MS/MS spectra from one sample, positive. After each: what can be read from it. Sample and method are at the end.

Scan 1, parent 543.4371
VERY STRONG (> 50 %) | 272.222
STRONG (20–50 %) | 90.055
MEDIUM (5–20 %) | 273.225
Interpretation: The ion is C30H59N2O6+. Observed at 5.8 min.

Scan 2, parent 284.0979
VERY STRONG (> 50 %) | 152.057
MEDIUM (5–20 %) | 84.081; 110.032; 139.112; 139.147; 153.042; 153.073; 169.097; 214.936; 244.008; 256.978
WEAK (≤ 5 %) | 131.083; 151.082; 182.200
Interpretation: C10H14N5O5+; most likely C10H13N5O5 as [M+H]+. No structure assigned. Likely class: Purine nucleosides. Observed at 0.6 min.
Structure candidates for C10H13N5O5 [M+H]+, most likely first: Guanosine, Nc1nc2c(ncn2C2OC(CO)C(O)C2O)c(=O)[nH]1: 41%; not listed: 59%

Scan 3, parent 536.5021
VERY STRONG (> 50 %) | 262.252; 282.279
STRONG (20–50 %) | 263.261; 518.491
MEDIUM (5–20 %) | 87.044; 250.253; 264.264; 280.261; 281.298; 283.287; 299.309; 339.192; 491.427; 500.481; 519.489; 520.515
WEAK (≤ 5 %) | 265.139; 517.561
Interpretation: The ion is C34H66NO3+. Likely class: Sphingolipids. Observed at 9.4 min.

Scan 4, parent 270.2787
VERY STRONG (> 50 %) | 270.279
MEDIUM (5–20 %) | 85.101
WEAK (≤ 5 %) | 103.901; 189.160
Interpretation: The ion is C17H36NO+. Observed at 7.6 min.

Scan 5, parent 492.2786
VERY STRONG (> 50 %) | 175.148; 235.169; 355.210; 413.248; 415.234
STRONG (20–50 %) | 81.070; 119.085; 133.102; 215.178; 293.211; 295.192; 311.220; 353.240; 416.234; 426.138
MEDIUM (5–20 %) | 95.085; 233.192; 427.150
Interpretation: The ion is C23H42NO10+. Observed at 5.3 min.

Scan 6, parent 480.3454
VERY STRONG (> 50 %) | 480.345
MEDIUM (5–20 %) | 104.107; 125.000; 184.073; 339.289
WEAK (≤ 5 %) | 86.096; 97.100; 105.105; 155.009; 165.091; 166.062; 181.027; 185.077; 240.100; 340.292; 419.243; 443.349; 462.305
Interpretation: C24H51NO6P+; most likely C24H50NO6P as [M+H]+. No structure assigned. Likely class: Glycerophospholipids. Observed at 6.0 min.

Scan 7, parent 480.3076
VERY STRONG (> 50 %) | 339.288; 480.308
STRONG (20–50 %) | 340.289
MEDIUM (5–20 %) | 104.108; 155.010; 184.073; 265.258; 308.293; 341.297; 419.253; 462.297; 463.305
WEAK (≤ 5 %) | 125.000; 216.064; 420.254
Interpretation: The ion is C23H47NO7P+. Observed at 6.0 min.

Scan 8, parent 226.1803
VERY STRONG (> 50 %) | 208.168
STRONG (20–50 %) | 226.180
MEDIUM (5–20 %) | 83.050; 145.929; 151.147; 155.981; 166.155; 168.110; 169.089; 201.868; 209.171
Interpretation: The ion is C13H24NO2+. Observed at 4.4 min.
Structure candidates for C13H23NO2 [M+H]+, most likely first: CC(C)C(O)(O)C12CCCN1CCC21CC1: 15%; not listed: 85%

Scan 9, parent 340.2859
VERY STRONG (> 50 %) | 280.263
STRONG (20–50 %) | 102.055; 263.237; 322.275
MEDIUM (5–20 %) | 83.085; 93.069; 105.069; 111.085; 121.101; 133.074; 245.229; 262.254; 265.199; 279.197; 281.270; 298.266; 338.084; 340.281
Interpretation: The ion is C20H38NO3+. Observed at 5.4 min.
Structure candidates for C20H37NO3 [M+H]+, most likely first: N-[(E,2S)-1-hydroxy-3-oxooctadec-4-en-2-yl]acetamide, CCCCCCCCCCCCCC=CC(=O)C(CO)NC(C)=O: 33%; not listed: 67%

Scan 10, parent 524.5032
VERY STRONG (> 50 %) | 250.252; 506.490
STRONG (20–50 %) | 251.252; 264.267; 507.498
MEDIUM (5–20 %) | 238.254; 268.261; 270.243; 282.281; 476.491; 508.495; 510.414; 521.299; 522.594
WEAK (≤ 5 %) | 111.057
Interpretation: C33H66NO3+; most likely C33H65NO3 as [M+H]+. No structure assigned. Observed at 9.6 min.

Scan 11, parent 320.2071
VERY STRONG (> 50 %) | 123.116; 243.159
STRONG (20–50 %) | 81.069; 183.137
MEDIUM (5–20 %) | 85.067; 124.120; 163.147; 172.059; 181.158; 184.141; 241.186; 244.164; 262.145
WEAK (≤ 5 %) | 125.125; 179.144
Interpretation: C15H30NO6+; most likely C15H26O6 as [M+NH4]+. No structure assigned. Observed at 5.0 min.

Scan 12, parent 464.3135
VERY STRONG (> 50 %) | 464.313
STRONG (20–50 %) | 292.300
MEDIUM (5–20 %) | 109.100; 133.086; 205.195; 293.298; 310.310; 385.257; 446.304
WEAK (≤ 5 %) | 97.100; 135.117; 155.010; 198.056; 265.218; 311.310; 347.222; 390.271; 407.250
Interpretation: The ion is C23H47NO6P+. Observed at 6.1 min.

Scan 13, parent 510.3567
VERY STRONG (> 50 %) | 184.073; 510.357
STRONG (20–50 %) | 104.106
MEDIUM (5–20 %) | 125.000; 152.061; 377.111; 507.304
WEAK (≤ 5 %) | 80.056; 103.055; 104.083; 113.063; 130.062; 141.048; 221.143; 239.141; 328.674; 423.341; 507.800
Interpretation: [M+H]+ of LPC 17:0, C25H52NO7P (rule-based lipid annotation). Observed at 6.1 min.

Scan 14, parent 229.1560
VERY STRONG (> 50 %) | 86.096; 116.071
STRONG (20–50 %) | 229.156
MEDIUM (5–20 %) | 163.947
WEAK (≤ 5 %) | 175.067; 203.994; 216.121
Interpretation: C11H21N2O3+; most likely C11H20N2O3 as [M+H]+. No structure assigned. Observed at 2.1 min.
Structure candidates for C11H20N2O3 [M+H]+, most likely first: H-Ile-Pro-OH, CCC(C)C(N)C(=O)N1CCCC1C(=O)O: 18%; Leucylproline, CC(C)CC(N)C(=O)N1CCCC1C(=O)O: 14%; not listed: 68%

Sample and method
Species: Homo sapiens
Instrument: maXis impact HD
Extract: 90% ethanol-water
Material: stool (fecal swab)
Method: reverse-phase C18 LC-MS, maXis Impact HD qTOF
Title: American Gut Phase 1 - Metabolomics
Keywords: human, stool, fecal, metabolome
